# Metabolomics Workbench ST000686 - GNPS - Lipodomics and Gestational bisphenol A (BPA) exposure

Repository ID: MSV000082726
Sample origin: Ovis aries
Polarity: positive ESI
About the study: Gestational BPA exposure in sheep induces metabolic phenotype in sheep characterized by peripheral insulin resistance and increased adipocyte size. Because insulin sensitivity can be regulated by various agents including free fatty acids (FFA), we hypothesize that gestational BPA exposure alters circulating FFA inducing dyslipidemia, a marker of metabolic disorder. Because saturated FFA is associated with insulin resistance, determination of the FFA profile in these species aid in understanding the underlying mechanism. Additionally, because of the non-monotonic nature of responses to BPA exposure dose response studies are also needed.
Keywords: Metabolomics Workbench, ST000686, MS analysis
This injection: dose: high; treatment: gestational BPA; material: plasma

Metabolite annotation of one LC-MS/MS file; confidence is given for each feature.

{"title": "F1", "precursor_charge": "1+", "precursor": 340.3568, "rt_seconds": 281, "productMz": [55.054, 57.071, 88.080, 152.062, 222.875, 223.114, 227.159, 229.040, 284.293, 340.356], "h": [1, 1, 1, 2, 2, 1, 2, 1, 22, 100], "ann": ["", "", "", "", "", "", "", "", "C18H38NO+ (C4H8 lost)", "precursor"]}
Composition C22H46NO+; not identified further.

{"title": "F2", "precursor_charge": "1+", "precursor": 661.5288, "rt_seconds": 290, "productMz": [124.999, 184.072, 223.050, 271.203, 279.112, 397.057, 433.150, 453.120, 509.180, 621.306, 643.516, 661.526], "h": [1, 66, 4, 2, 3, 2, 4, 5, 5, 6, 2, 100], "ann": ["", "C5H15NO4P+", "", "", "", "", "", "", "", "", "", "precursor"]}
Lipid: SM 31:1;O2 (C36H73N2O6P, [M+H]+). Sum composition; the individual chains are not resolved.

{"title": "F3", "precursor_charge": "1+", "precursor": 699.5410, "rt_seconds": 299, "productMz": [125.000, 184.072, 579.534, 601.517, 681.530, 699.543], "h": [1, 43, 2, 2, 1, 100], "ann": ["", "C5H15NO4P+", "", "", "", "precursor"]}
Lipid: SM 34:3;O2 (C39H75N2O6P, [M+H]+). Sum composition; the individual chains are not resolved.

{"title": "F4", "precursor_charge": "1+", "precursor": 832.5834, "rt_seconds": 309, "productMz": [184.072, 649.515, 773.508, 814.576, 832.583], "h": [10, 5, 10, 1, 100], "ann": ["C5H15NO4P+", "", "C45H74O8P+ (C3H9N lost)", "C48H81NO7P+ (H2O lost)", "precursor"]}
Likely formula C48H82NO8P ([M+H]+, ion C48H83NO8P+). Class: Glycerophospholipids.

{"title": "F5", "precursor_charge": "1+", "precursor": 205.0858, "rt_seconds": 313, "productMz": [57.075, 65.038, 84.999, 93.034, 107.084, 121.027, 121.043, 149.022, 162.128, 163.972], "h": [3, 3, 3, 6, 3, 13, 3, 100, 3, 7], "ann": ["", "", "", "C6H5O+", "", "C7H5O2+ (C5H8O lost)", "", "C8H5O3+ (C4H8 lost)", "", ""]}
Composition C12H13O3+; not identified further. Class: Benzene and substituted derivatives.

{"title": "F6", "precursor_charge": "1+", "precursor": 764.5453, "rt_seconds": 377, "productMz": [184.072, 579.533, 623.502, 764.550], "h": [14, 100, 4, 74], "ann": ["", "C37H71O4+", "", "precursor"]}
Lipid: PS 34:0 (C40H78NO10P, [M+H]+). Only the total of carbons and double bonds is known.

{"title": "F7", "precursor_charge": "1+", "precursor": 743.6063, "rt_seconds": 392, "productMz": [184.072, 185.076, 601.518, 602.520, 743.598], "h": [38, 1, 1, 22, 100], "ann": ["C5H15NO4P+", "", "", "", "precursor"]}
Lipid: SM 37:2;O2 (C42H83N2O6P, [M+H]+).

{"title": "F8", "precursor_charge": "1+", "precursor": 750.5379, "rt_seconds": 409, "productMz": [119.085, 129.054, 147.115, 159.114, 184.072, 185.075, 266.283, 269.224, 283.263, 292.297, 360.106, 361.270, 364.258, 387.264, 387.288, 390.276, 464.301, 484.274, 510.303, 561.519, 609.523, 625.513, 732.529, 748.118, 750.541], "h": [1, 1, 1, 1, 3, 1, 1, 1, 2, 1, 1, 18, 9, 1, 21, 12, 1, 2, 1, 1, 8, 1, 2, 1, 100], "ann": ["", "C6H9O3+", "", "", "C5H15NO4P+", "", "C18H36N+", "C20H29+", "C18H35O2+", "C20H38N+", "", "C23H37O3+", "C18H39NO4P+", "", "C25H39O3+", "", "", "", "", "", "C41H69O3+", "", "C43H75NO6P+ (H2O lost)", "", "precursor"]}
Composition C43H77NO7P+; not identified further. Class: Glycerophospholipids.

{"title": "F9", "precursor_charge": "1+", "precursor": 785.6540, "rt_seconds": 439, "productMz": [146.981, 184.073, 580.539, 601.517, 602.520, 725.511, 726.512, 767.642, 785.644], "h": [2, 44, 3, 1, 6, 1, 10, 1, 100], "ann": ["", "C5H15NO4P+", "", "", "", "", "", "", "precursor"]}
[M+H]+ of SM 40:2;O2, C45H89N2O6P.

{"title": "F10", "precursor_charge": "1+", "precursor": 600.5167, "rt_seconds": 471, "productMz": [95.086, 183.171, 211.205, 239.241, 264.269, 299.223, 327.251, 355.281, 383.315, 411.348, 439.377, 467.412, 495.441, 523.468, 565.514, 600.521], "h": [2, 3, 5, 3, 7, 7, 63, 30, 44, 10, 9, 6, 51, 10, 4, 100], "ann": ["", "", "C14H27O+", "", "C18H34N+", "C20H29NO+•", "C19H35O4+", "C21H39O4+", "C23H43O4+", "C25H47O4+", "C27H51O4+", "", "C31H59O4+", "C33H63O4+ (C2H7NO2 lost)", "", "precursor"]}
Level 3: TG 32:0 | C35H66O6 | [M+NH4]+.

{"title": "F11", "precursor_charge": "1+", "precursor": 638.5714, "rt_seconds": 489, "productMz": [135.121, 263.238, 265.251, 283.262, 311.293, 337.272, 339.290, 341.303, 603.534, 620.594, 620.627, 621.305, 621.545, 638.570], "h": [3, 3, 3, 5, 6, 10, 29, 13, 100, 2, 3, 5, 2, 15], "ann": ["", "", "", "C18H35O2+", "C20H39O2+", "C21H37O3+", "C21H39O3+", "C21H41O3+", "C39H71O4+ (H2O + NH3 lost)", "", "", "", "", "precursor"]}
Lipid: DG 36:2 (C39H72O5, [M+NH4]+).

{"title": "F12", "precursor_charge": "1+", "precursor": 668.6543, "rt_seconds": 489, "productMz": [60.047, 264.267, 265.250, 282.278, 283.265, 300.288, 311.292, 318.301, 368.388, 632.635, 650.642, 666.523, 668.654], "h": [1, 5, 2, 7, 2, 6, 3, 4, 3, 9, 59, 2, 100], "ann": ["", "C18H34N+", "", "C18H36NO+", "", "C18H38NO2+", "C20H39O2+", "C18H40NO3+", "C24H50NO+", "C42H82NO2+ (2 H2O lost)", "C42H84NO3+ (H2O lost)", "", "precursor"]}
Likely formula C42H85NO4 ([M+H]+, ion C42H86NO4+). Class: Sphingolipids.

{"title": "F13", "precursor_charge": "1+", "precursor": 618.6196, "rt_seconds": 492, "productMz": [250.252, 252.265, 264.267, 282.278, 354.370, 378.373, 420.822, 516.517, 544.508, 588.600, 588.615, 600.572, 600.606, 618.618], "h": [3, 3, 27, 5, 1, 2, 1, 1, 1, 1, 1, 1, 9, 100], "ann": ["C17H32N+", "", "C18H34N+", "C18H36NO+", "", "C25H48NO+", "", "", "", "", "", "", "C41H78NO+ (H2O lost)", "precursor"]}
Composition C41H80NO2+; not identified further. Class: Sphingolipids.

{"title": "F14", "precursor_charge": "1+", "precursor": 628.5491, "rt_seconds": 502, "productMz": [109.101, 211.205, 239.233, 313.274, 327.253, 355.282, 383.314, 411.346, 439.374, 467.406, 495.441, 523.470, 546.353, 551.505, 593.550, 628.549], "h": [1, 2, 2, 1, 5, 52, 38, 9, 3, 3, 4, 50, 4, 2, 7, 100], "ann": ["", "", "", "", "C19H35O4+", "C21H39O4+", "C23H43O4+", "C25H47O4+", "C27H51O4+", "C29H55O4+", "C31H59O4+", "C33H63O4+", "", "", "", "precursor"]}
[M+NH4]+ of TG 34:0, C37H70O6 (rule-based lipid annotation).

{"title": "F15", "precursor_charge": "1+", "precursor": 682.5989, "rt_seconds": 534, "productMz": [239.236, 265.251, 282.276, 300.288, 318.296, 381.299, 383.315, 385.345, 409.330, 411.345, 437.361, 549.481, 577.516, 608.398, 622.309, 646.647, 664.658, 665.457, 665.574, 682.596], "h": [1, 1, 1, 1, 1, 4, 41, 1, 35, 2, 2, 4, 42, 1, 1, 1, 16, 4, 3, 100], "ann": ["", "", "", "", "", "C23H41O4+", "C23H43O4+", "", "C25H45O4+", "C25H47O4+", "", "", "C37H69O4+", "", "", "", "", "", "", "precursor"]}
triacylglycerol; TG 38:1; C41H76O6; [M+NH4]+.

{"title": "F16", "precursor_charge": "1+", "precursor": 684.6092, "rt_seconds": 547, "productMz": [239.236, 315.191, 316.197, 383.315, 411.347, 439.378, 467.408, 495.441, 523.472, 551.503, 579.536, 580.533, 684.613], "h": [1, 2, 1, 11, 58, 18, 18, 8, 15, 30, 4, 1, 100], "ann": ["", "", "", "C23H43O4+", "C25H47O4+", "C27H51O4+", "C29H55O4+", "C31H59O4+", "C33H63O4+", "C35H67O4+", "", "", "precursor"]}
Likely formula C41H78O6 ([M+NH4]+, ion C41H82NO6+). Class: Glycerolipids.

{"title": "F17", "precursor_charge": "1+", "precursor": 810.6046, "rt_seconds": 595, "productMz": [146.981, 184.072, 605.549, 627.531, 751.523, 751.583, 810.598], "h": [1, 11, 1, 3, 5, 1, 100], "ann": ["C2H5NaO4P+", "", "", "", "C41H77NaO8P+ (C3H9N lost)", "", "precursor"]}
Composition C44H86NNaO8P+; not identified further.

{"title": "F18", "precursor_charge": "1+", "precursor": 700.6317, "rt_seconds": 597, "productMz": [115.020, 143.016, 161.025, 413.308, 431.319, 580.538, 602.518, 683.599, 700.629], "h": [2, 22, 3, 32, 2, 26, 25, 100, 86], "ann": ["", "C6H7O2S+", "", "", "", "", "C35H72NO4S+ (C7H14 lost)", "C42H83O4S+ (NH3 lost)", "precursor"]}
Composition C42H86NO4S+; not identified further.

{"title": "F19", "precursor_charge": "1+", "precursor": 287.2726, "rt_seconds": 642, "productMz": [55.057, 67.057, 69.072, 79.056, 81.070, 83.086, 85.101, 91.055, 93.069, 95.085, 97.102, 105.069, 107.085, 109.101, 119.085, 121.100, 123.117, 133.101, 135.117, 147.115, 149.130, 159.115, 161.132, 163.149, 165.162, 175.147, 177.164, 179.179, 189.162, 191.181, 203.176, 205.194, 217.196, 231.210, 269.224, 287.272], "h": [2, 3, 1, 4, 5, 2, 1, 3, 4, 5, 2, 3, 7, 4, 7, 6, 3, 11, 9, 9, 3, 1, 12, 1, 1, 11, 1, 1, 5, 7, 6, 3, 3, 8, 1, 100], "ann": ["", "", "", "", "C6H9+", "C6H11+", "C6H13+", "C7H7+", "C7H9+", "C7H11+", "", "C8H9+", "C8H11+", "C8H13+", "C9H11+", "C9H13+", "C9H15+", "C10H13+", "C10H15+", "C11H15+", "", "", "C12H17+", "", "C12H21+", "C13H19+", "C13H21+", "C13H23+", "", "", "", "C15H25+ (C6H10 lost)", "C16H25+ (C5H10 lost)", "C17H27+ (C4H8 lost)", "", "precursor"]}
Composition C21H35+; not identified further.

{"title": "F20", "precursor_charge": "1+", "precursor": 229.1941, "rt_seconds": 658, "productMz": [53.040, 55.059, 67.056, 77.040, 79.055, 81.073, 83.048, 91.056, 93.072, 95.086, 101.060, 105.070, 107.085, 115.055, 117.069, 119.085, 121.101, 129.069, 131.084, 133.101, 135.116, 143.084, 145.100, 147.057, 147.116, 149.131, 159.116, 161.132, 169.961, 173.131, 185.127, 187.150, 200.166, 201.162, 214.171, 229.194], "h": [2, 2, 2, 2, 5, 5, 1, 6, 5, 6, 1, 7, 5, 2, 4, 8, 7, 5, 7, 13, 6, 1, 7, 1, 15, 4, 14, 2, 1, 15, 2, 6, 1, 4, 2, 100], "ann": ["", "", "", "", "C6H7+", "", "", "", "", "C7H11+", "", "C8H9+", "C8H11+", "C9H7+", "C9H9+", "C9H11+", "C9H13+", "C10H9+", "C10H11+ (C7H14 lost)", "C10H13+ (C7H12 lost)", "C10H15+ (C7H10 lost)", "C11H11+ (C6H14 lost)", "C11H13+ (C6H12 lost)", "", "C11H15+ (C6H10 lost)", "C11H17+ (C6H8 lost)", "C12H15+ (C5H10 lost)", "C12H17+ (C5H8 lost)", "", "C13H17+ (C4H8 lost)", "", "", "", "C15H21+ (C2H4 lost)", "C16H22+•", "precursor"]}
Composition C17H25+; not identified further.

{"title": "F21", "precursor_charge": "1+", "precursor": 950.9201, "rt_seconds": 697, "productMz": [537.486, 551.502, 565.518, 579.533, 593.550, 607.565, 649.611, 663.627, 669.555, 677.643, 691.659, 705.671, 947.830, 950.909], "h": [2, 3, 5, 19, 2, 4, 32, 4, 1, 23, 4, 1, 1, 100], "ann": ["C34H65O4+", "C35H67O4+", "C36H69O4+", "C37H71O4+", "C38H73O4+", "C39H75O4+", "C42H81O4+", "C43H83O4+", "", "C44H85O4+", "C45H87O4+", "", "", "precursor"]}
Ion formula probably C60H120NO6+.
